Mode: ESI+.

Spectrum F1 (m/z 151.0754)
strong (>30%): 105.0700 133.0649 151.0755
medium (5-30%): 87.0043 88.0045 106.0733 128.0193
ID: Likely formula C9H10O2 ([M+H]+, ion C9H11O2+). Retention 367 s.
Chance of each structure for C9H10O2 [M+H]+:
30% Hydrocinnamic acid, O=C(O)CCc1ccccc1
5% CC(=O)c1cc(C)ccc1O
65% not listed
Peak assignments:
105.0700 = C8H9+
133.0649 = C9H9O+
151.0755 = precursor

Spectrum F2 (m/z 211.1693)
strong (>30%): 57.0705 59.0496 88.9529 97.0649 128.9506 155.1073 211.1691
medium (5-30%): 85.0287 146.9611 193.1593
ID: Likely formula C13H22O2 ([M+H]+, ion C13H23O2+). Retention 343 s.
Peak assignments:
57.0705 = C4H9+
59.0496 = C3H7O+
85.0287 = C4H5O2+
97.0649 = C6H9O+
155.1073 = C9H15O2+
193.1593 = C13H21O+
211.1691 = precursor

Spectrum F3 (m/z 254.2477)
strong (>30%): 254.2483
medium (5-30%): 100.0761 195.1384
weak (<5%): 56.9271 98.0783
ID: Ion formula C16H32NO+; adduct and structure open. Retention 307 s.
Peak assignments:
100.0761 = C5H10NO+
254.2483 = precursor

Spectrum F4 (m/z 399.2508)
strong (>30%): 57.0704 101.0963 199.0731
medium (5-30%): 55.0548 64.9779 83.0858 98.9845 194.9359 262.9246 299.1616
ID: Ion formula C18H40O7P+; adduct and structure open. Retention 391 s.
Peak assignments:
55.0548 = C4H7+
57.0704 = C4H9+
83.0858 = C6H11+
98.9845 = H4O4P+
101.0963 = C6H13O+
199.0731 = C6H16O5P+
299.1616 = C12H28O6P+

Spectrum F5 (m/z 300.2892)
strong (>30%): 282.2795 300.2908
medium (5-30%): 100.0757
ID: Likely formula C18H37NO2 ([M+H]+, ion C18H38NO2+). Retention 348 s.
Peak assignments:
100.0757 = C5H10NO+
282.2795 = C18H36NO+
300.2908 = precursor

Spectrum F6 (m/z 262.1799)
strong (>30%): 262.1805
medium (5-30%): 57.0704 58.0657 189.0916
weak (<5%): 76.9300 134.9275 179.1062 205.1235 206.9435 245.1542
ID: Ion formula C16H24NO2+; adduct and structure open. Retention 705 s.
Peak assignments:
57.0704 = C4H9+
58.0657 = C3H8N+
179.1062 = C11H15O2+
189.0916 = C12H13O2+
205.1235 = C13H17O2+
245.1542 = C16H21O2+
262.1805 = precursor

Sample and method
Acquired on: Q Exactive
Run type: blank
Data set: ONR Primary - Rat - fecal
